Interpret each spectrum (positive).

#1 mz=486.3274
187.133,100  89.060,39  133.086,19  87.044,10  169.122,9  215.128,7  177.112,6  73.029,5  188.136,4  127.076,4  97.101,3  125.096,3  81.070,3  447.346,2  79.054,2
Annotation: Ion C22H48NO10+, likely [M+NH4]+ of C22H44O10; structure open. Likely class: Fatty Acyls. Confidence 0.98. It comes off at 3.7 min.
Candidates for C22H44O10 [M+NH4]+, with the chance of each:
O=C(CCCCCCCO)OCCOCCOCCOCCOCCOCCOCCO (in silico) 11%
none of these 89%
Peaks:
215.128 C11H19O4+
187.133 C10H19O3+
177.112 C8H17O4+
169.122 C10H17O2+
127.076 C7H11O2+
89.060 C4H9O2+
87.044 C4H7O2+
73.029 C3H5O2+

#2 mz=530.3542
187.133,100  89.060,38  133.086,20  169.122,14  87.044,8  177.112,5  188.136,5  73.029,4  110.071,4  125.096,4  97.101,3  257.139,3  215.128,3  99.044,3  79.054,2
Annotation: Ion C24H52NO11+, likely [M+NH4]+ of C24H48O11; structure open. Confidence 0.99. It comes off at 3.8 min.
Candidates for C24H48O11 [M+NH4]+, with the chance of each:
O=C(CCCCCCCO)OCCOCCOCCOCCOCCOCCOCCOCCO (in silico) 20%
none of these 80%
Peaks:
187.133 C10H19O3+
177.112 C8H17O4+
169.122 C10H17O2+
89.060 C4H9O2+
87.044 C4H7O2+

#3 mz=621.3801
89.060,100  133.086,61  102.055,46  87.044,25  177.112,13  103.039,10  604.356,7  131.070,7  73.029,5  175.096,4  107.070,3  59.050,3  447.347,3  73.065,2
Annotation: Best ion formula, uncertain: C26H57N2O14+. Another ion of the same compound would help confirm this. Confidence 0.63. It comes off at 3.0 min.
Peaks:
604.356 C26H54NO14+ (NH3 lost)
177.112 C8H17O4+
175.096 C8H15O4+
131.070 C6H11O3+
103.039 C4H7O3+
102.055 C4H8NO2+
89.060 C4H9O2+
87.044 C4H7O2+
73.029 C3H5O2+

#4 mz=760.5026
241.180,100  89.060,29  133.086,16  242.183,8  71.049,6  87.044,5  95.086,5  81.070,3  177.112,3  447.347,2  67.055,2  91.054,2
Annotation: Ion C36H74NO15+, likely [M+NH4]+ of C36H70O15; structure open. Confidence 0.93. It comes off at 5.1 min.
Peaks:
241.180 C14H25O3+
95.086 C7H11+
89.060 C4H9O2+
87.044 C4H7O2+
71.049 C4H7O+

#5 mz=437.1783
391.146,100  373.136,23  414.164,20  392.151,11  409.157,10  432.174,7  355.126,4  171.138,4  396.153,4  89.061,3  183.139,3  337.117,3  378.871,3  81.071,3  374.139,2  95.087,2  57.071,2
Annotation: Unassigned. It comes off at 5.1 min.

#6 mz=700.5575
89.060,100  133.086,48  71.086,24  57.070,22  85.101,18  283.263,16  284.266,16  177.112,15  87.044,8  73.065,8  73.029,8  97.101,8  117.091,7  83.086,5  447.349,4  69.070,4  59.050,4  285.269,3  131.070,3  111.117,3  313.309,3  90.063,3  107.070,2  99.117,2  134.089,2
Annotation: Ion C36H78NO11+, likely [M+NH4]+ of C36H74O11; structure open. Likely class: Organooxygen compounds. Confidence 0.97. It comes off at 8.2 min.
Candidates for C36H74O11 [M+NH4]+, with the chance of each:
CCCCCCCCCCCCCCCCOCCOCCOCCOCCOCCOCCOCCOCCOCCOCCO 51%
none of these 49%
Peaks:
283.263 C18H35O2+
177.112 C8H17O4+
117.091 C6H13O2+
97.101 C7H13+
89.060 C4H9O2+
87.044 C4H7O2+
85.101 C6H13+
83.086 C6H11+
73.065 C4H9O+
73.029 C3H5O2+
71.086 C5H11+
69.070 C5H9+
57.070 C4H9+

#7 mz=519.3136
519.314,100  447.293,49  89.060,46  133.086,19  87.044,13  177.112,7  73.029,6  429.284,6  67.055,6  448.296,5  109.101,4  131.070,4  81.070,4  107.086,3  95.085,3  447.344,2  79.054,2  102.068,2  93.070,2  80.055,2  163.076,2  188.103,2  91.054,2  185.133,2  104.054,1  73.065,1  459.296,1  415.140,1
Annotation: Ion C24H48NaO10+, likely [M+Na]+ of C24H48O10; structure open. Confidence 0.92. It comes off at 4.6 min.
Candidates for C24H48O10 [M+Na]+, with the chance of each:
CCCCCCCOCCOCCOCCOCCOCCOCCOCCOCCC(=O)O 28%
CCCCCCCCCCCC(=O)OCC(O)COCC(O)COCC(O)COCC(O)CO 5%
CCCCCCC(OCC(O)CO)C(O)C(O)C(CCCCCCCC(=O)O)OCC(O)CO 4%
none of these 63%
Peaks:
519.314 precursor
177.112 C8H17O4+
131.070 C6H11O3+
109.101 C8H13+
107.086 C8H11+
95.085 C7H11+
93.070 C7H9+
89.060 C4H9O2+
87.044 C4H7O2+
81.070 C6H9+
79.054 C6H7+
73.029 C3H5O2+
67.055 C5H7+

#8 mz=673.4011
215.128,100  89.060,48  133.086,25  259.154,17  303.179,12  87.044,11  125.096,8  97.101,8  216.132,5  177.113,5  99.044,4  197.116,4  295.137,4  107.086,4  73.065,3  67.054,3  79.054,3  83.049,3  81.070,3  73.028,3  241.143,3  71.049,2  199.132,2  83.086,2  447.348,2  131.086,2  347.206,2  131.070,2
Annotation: Ion formula C31H61O15+; adduct and structure open. Confidence 0.97. It comes off at 4.2 min.
Peaks:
303.179 C15H27O6+
259.154 C13H23O5+
215.128 C11H19O4+
177.113 C8H17O4+
125.096 C8H13O+
99.044 C5H7O2+
97.101 C7H13+
89.060 C4H9O2+
87.044 C4H7O2+

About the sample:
Organism: Homo sapiens
MS platform: Q Exactive
Study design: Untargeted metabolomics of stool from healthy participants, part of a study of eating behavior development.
Material: stool
Method: C18 RP-UHPLC, Q Exactive, positive mode
Clinical group: healthy
Extract: ethanol-water (9:1)
Data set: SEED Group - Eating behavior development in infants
